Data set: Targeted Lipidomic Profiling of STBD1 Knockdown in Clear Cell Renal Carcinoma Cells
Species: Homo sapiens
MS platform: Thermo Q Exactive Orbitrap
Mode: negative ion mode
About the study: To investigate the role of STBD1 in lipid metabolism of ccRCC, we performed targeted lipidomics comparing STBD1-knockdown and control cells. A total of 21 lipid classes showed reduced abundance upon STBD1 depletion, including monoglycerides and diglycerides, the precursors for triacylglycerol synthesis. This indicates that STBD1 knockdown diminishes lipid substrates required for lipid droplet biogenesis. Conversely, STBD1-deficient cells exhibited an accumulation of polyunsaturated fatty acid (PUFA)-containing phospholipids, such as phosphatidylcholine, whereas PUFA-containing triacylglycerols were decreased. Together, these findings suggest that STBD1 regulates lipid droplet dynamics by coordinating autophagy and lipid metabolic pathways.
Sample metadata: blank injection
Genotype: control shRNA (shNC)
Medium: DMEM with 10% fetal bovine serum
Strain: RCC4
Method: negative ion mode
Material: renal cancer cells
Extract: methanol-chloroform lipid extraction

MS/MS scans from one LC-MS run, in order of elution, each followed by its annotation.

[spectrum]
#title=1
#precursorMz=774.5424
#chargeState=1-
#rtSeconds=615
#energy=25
91.0702:8
109.0287:8 "C6H5O2-"
126.1250:8
283.2415:43
327.2318:100 "C22H31O2-"
386.0747:9
391.1252:10
405.2772:51 "C21H42O5P-"
446.3057:16
464.3121:49
550.1804:9
687.5321:21
774.5478:42 "C45H77NO7P- precursor"
Interpretation: Likely formula C45H78NO7P ([M-H]-, ion C45H77NO7P-).

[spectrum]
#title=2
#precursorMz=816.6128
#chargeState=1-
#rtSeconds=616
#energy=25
119.9819:4
187.9555:4
281.2488:100 "C18H33O2-"
291.9004:4
492.3480:8
756.5915:30 "C43H83NO7P-"
Interpretation: Likely formula C44H86NO7P ([M+HCOO]-, ion C45H87NO9P-). Class: Glycerophospholipids.

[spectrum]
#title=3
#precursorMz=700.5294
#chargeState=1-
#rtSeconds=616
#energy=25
255.2330:42 "C16H31O2-"
281.2486:100 "C18H33O2-"
281.2798:5
436.2834:8 "C21H43NO6P-"
462.2971:3
700.5261:18 "C39H75NO7P- precursor"
Interpretation: Ion formula C39H75NO7P-; adduct and structure open. Class: Glycerophospholipids.

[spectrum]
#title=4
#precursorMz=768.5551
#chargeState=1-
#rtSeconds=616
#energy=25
77.0144:3
175.9857:4
196.0376:4 "C5H11NO5P-"
201.8628:3
255.2333:16 "C16H31O2-"
281.2488:41 "C18H33O2-"
283.2642:42 "C18H35O2-"
302.3734:4
305.2488:100 "C20H33O2-"
307.2643:26 "C20H35O2-"
351.1193:4
355.1895:3
480.3110:4
685.9890:4
700.5304:14 "C39H75NO7P-"
768.5493:16 "C43H79NO8P- precursor"
Interpretation: Fragments are those of a phosphatidylethanolamine. Mass fits PE 38:3, C43H80NO8P, as [M-H]-.

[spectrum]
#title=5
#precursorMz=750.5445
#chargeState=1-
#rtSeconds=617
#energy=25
79.9940:4
164.2041:3
219.8092:3
303.2329:100 "C20H31O2-"
331.2642:9 "C22H35O2-"
442.4424:3
464.3140:11 "C23H47NO6P-"
540.0151:3
750.5474:16 "C43H77NO7P- precursor"
Interpretation: Ion formula C43H77NO7P-; adduct and structure open. Class: Glycerophospholipids.

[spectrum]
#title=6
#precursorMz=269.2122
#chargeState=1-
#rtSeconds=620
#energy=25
111.0441:9 "C6H7O2-"
170.9672:7
225.2222:10 "C15H29O-"
248.2262:7
269.2125:100 "C16H29O3- precursor"
Interpretation: Ion formula C16H29O3-; adduct and structure open.
Chance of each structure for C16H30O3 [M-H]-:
3-oxopalmitic acid, CCCCCCCCCCCCCC(=O)CC(=O)O (0.15)
4-keto palmitic acid, CCCCCCCCCCCCC(=O)CCC(=O)O (0.04)
not listed (0.81)

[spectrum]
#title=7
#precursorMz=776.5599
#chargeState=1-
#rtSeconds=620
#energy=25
212.9776:8
255.2330:13 "C16H31O2-"
283.2422:53 "C21H31-"
327.2332:97 "C22H31O2-"
329.2486:34 "C22H33O2-"
357.2798:100 "C24H37O2-"
405.2929:7
444.4871:9
448.3167:8
466.3300:37 "C23H49NO6P-"
776.5601:65 "C45H79NO7P- precursor"
Interpretation: Likely formula C45H80NO7P ([M-H]-, ion C45H79NO7P-). Class: Glycerophospholipids.

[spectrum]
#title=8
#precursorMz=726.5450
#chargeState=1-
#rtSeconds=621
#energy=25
281.2487:100 "C18H33O2-"
281.2802:5
305.2491:9 "C20H33O2-"
444.2906:3
462.2990:5 "C23H45NO6P-"
726.5447:18 "C41H77NO7P- precursor"
Interpretation: Lipid PE O-36:3 (C41H78NO7P, [M-H]-); chains and positions are not fixed.

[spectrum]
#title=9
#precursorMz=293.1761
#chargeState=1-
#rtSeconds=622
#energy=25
193.1598:6 "C13H21O-"
220.1468:24 "C14H20O2-•"
221.1543:85 "C14H21O2-"
221.1752:5
236.1051:100 "C13H16O4-•"
293.1766:27 "C17H25O4- precursor"
Interpretation: Ion formula C17H25O4-; adduct and structure open.

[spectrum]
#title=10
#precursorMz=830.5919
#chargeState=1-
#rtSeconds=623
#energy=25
112.9842:5
201.2171:5
279.2327:15 "C18H31O2-"
281.2482:100 "C18H33O2-"
283.2643:5 "C18H35O2-"
506.3282:6
520.2379:13
646.8852:5
770.5688:22 "C43H81NO8P-"
Interpretation: [M+HCOO]- of PC 18:1_18:1, C44H84NO8P (rule-based lipid annotation).

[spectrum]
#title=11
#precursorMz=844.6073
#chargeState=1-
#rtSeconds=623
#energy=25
267.7227:6
281.2487:38 "C18H33O2-"
293.2480:7 "C19H33O2-"
295.2645:21 "C19H35O2-"
327.2354:8
329.2488:100 "C22H33O2-"
329.2852:10 "C23H37O-"
446.3063:8 "C30H40NO2-"
464.3159:11 "C30H42NO3-"
470.7021:5
671.9832:6
776.5604:37 "C45H79NO7P-"
784.5844:22 "C44H83NO8P-"
Interpretation: PC 18:1_19:1, C45H86NO8P, [M+HCOO]-; phosphatidylcholine by its class-specific fragments.

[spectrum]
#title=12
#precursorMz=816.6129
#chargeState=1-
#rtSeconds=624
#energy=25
281.2486:100 "C18H33O2-"
281.2801:4
307.2645:4 "C20H35O2-"
492.3448:6 "C25H51NO6P-"
756.5923:42 "C43H83NO7P-"
Interpretation: Likely formula C44H86NO7P ([M+HCOO]-, ion C45H87NO9P-). Class: Glycerophospholipids.

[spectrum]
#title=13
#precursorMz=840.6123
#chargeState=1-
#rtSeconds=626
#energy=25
115.9693:8
193.1009:7
193.8087:8
233.9040:7
303.2332:100 "C20H31O2-"
494.3638:11
780.5934:26
Interpretation: Likely formula C46H86NO7P ([M+HCOO]-, ion C47H87NO9P-). Class: Glycerophospholipids.

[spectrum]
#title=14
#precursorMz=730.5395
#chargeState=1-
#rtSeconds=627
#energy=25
85.9005:4
140.0115:4 "C2H7NO4P-"
255.2326:10 "C16H31O2-"
266.2470:4
267.2333:62 "C17H31O2-"
269.2484:14 "C17H33O2-"
281.2485:100 "C18H33O2-"
283.2646:19 "C18H35O2-"
343.8638:4
555.6790:4
654.2973:4
725.2748:4
Interpretation: PE 35:1, C40H78NO8P, [M-H]-; phosphatidylethanolamine by its class-specific fragments.

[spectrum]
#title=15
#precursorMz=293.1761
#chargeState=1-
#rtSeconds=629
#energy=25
193.1592:8 "C13H21O-"
220.1463:21 "C14H20O2-•"
221.1544:77 "C14H21O2-"
236.1052:100 "C13H16O4-•"
249.1858:6 "C16H25O2-"
254.3095:3
263.1993:3
274.7408:3
293.1772:22 "C17H25O4- precursor"
Interpretation: Ion formula C17H25O4-; adduct and structure open.

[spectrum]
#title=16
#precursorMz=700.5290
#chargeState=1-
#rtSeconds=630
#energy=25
253.2175:9 "C16H29O2-"
255.2328:5 "C16H31O2-"
281.2487:100 "C18H33O2-"
436.2834:8 "C21H43NO6P-"
700.5287:15 "C39H75NO7P- precursor"
Interpretation: Ion formula C39H75NO7P-; adduct and structure open. Class: Glycerophospholipids.

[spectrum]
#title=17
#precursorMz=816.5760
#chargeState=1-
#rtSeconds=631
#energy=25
78.9571:10
152.9950:16 "C3H6O5P-"
279.2329:45 "C18H31O2-"
281.2487:100 "C18H33O2-"
281.2801:6
283.2652:23
307.2650:8 "C20H35O2-"
309.2811:10
311.2953:4
327.8067:3
419.2568:14 "C21H40O6P-"
426.2722:4
437.2696:7 "C28H37O4-"
492.3481:5
494.3625:4 "C25H53NO6P-"
729.5427:22 "C41H78O8P-"
756.4659:7
756.5914:57
Interpretation: Likely formula C44H84NO10P ([M-H]-, ion C44H83NO10P-).

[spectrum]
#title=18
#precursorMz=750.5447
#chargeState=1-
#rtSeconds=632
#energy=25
259.2423:7 "C19H31-"
303.2330:100 "C20H31O2-"
303.2688:3
446.3040:5 "C23H45NO5P-"
464.3141:15 "C23H47NO6P-"
750.5443:17 "C43H77NO7P- precursor"
Interpretation: Ion formula C43H77NO7P-; adduct and structure open. Class: Glycerophospholipids.

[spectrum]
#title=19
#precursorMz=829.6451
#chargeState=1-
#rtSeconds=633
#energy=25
168.0426:19 "C4H11NO4P-"
281.2478:12 "C18H33O2-"
386.2861:10 "C28H36N-"
671.3229:11
769.6241:100 "C44H86N2O6P-"
Interpretation: Level 3: SM 40:2;O2 | C45H89N2O6P | [M+HCOO]-. Sum composition; the individual chains are not resolved.

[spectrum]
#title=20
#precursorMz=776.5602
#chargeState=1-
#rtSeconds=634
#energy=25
182.9650:4
253.2161:5
255.2330:6 "C16H31O2-"
285.2572:11
327.2312:8 "C15H36O5P-"
329.2487:100 "C22H33O2-"
446.3033:7 "C23H45NO5P-"
464.3151:16 "C23H47NO6P-"
486.7305:4
683.7980:5
776.5626:27 "C45H79NO7P- precursor"
Interpretation: Likely formula C45H80NO7P ([M-H]-, ion C45H79NO7P-).

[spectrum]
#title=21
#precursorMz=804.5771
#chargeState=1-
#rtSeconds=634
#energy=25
135.1267:5
149.1762:5
168.0420:11 "C8H8O4-•"
255.2332:56 "C16H31O2-"
281.2485:100 "C18H33O2-"
286.0333:6 "C7H13NO9P-"
603.7407:7
744.5979:50
Interpretation: Lipid PC 34:1 (C42H82NO8P, [M+HCOO]-); chains and positions are not fixed.

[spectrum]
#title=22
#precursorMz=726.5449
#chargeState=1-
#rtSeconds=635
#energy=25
279.2329:92 "C18H31O2-"
279.2637:4
281.2486:100 "C18H33O2-"
307.2645:22 "C20H35O2-"
446.3045:4
462.2987:8 "C23H45NO6P-"
464.3147:6 "C23H47NO6P-"
726.5453:32 "C41H77NO7P- precursor"
Interpretation: Ion formula C41H77NO7P-; adduct and structure open. Class: Glycerophospholipids.

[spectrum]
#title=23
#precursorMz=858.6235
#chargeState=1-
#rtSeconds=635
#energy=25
96.9581:6
96.9678:3
112.9844:35
224.0702:4 "C7H15NO5P-"
275.1494:3
281.2487:100 "C18H33O2-"
281.2800:4
309.2802:56 "C20H37O2-"
387.4705:3
534.3585:4
798.6013:32 "C45H85NO8P-"
Interpretation: Level 3: PC 18:1_20:1 | C46H88NO8P | [M+HCOO]-.

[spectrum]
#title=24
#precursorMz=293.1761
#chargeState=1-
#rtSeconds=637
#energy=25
82.0848:3
193.1595:8 "C13H21O-"
220.1458:20
221.1544:78 "C14H21O2-"
236.1051:100 "C13H16O4-•"
249.1875:3
293.1763:20 "C17H25O4- precursor"
Interpretation: Likely formula C17H26O4 ([M-H]-, ion C17H25O4-).
Chance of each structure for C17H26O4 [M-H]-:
CC(C)(C)C1=CC(O)(CCC(=O)O)C=C(C(C)(C)C)C1=O (0.36)
CCOC(=O)C1=CC(O)(C(C)(C)C)C(=O)C(C(C)(C)C)=C1 (0.04)
(3,5-ditert-butyl-4-hydroxyphenyl) 3-hydroxypropanoate, CC(C)(C)c1cc(OC(=O)CCO)cc(C(C)(C)C)c1O (0.04)
not listed (0.56)

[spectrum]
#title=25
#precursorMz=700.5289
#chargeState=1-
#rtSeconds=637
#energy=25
253.2173:15 "C16H29O2-"
255.2327:7 "C16H31O2-"
281.2486:100 "C18H33O2-"
281.2802:4
436.2830:7 "C21H43NO6P-"
700.5300:23 "C39H75NO7P- precursor"
Interpretation: Likely formula C39H76NO7P ([M-H]-, ion C39H75NO7P-). Class: Glycerophospholipids.

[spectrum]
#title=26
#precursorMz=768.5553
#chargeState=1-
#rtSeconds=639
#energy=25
281.2486:22 "C18H33O2-"
283.2644:29 "C18H35O2-"
305.2487:100 "C20H33O2-"
467.4264:3
480.3125:5
547.6405:4
630.3837:4
700.5329:8
768.5557:17 "C43H79NO8P- precursor"
Interpretation: Likely formula C43H80NO8P ([M-H]-, ion C43H79NO8P-). Class: Glycerophospholipids.

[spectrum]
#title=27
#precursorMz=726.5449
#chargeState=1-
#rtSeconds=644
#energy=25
122.1488:3
279.2328:100 "C18H31O2-"
281.2484:52 "C18H33O2-"
307.2647:21 "C20H35O2-"
464.3117:7
576.7676:3
584.7092:4
726.5474:26 "C41H77NO7P- precursor"
Interpretation: Likely formula C41H78NO7P ([M-H]-, ion C41H77NO7P-).

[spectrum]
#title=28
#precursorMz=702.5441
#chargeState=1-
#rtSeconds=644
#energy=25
101.1223:4
230.1407:4
253.2172:16 "C16H29O2-"
255.2329:16 "C16H31O2-"
281.2192:7
281.2487:100 "C18H33O2-"
702.5436:27 "C39H77NO7P- precursor"
Interpretation: Likely formula C39H78NO7P ([M-H]-, ion C39H77NO7P-). Class: Glycerophospholipids.

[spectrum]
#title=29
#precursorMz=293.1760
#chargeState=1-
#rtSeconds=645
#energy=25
193.1593:9 "C13H21O-"
220.1472:19 "C14H20O2-•"
221.1544:68 "C14H21O2-"
221.1753:5
236.0813:5
236.1051:100 "C13H16O4-•"
249.1850:5 "C16H25O2-"
293.1772:20 "C17H25O4- precursor"
Interpretation: Ion formula C17H25O4-; adduct and structure open.
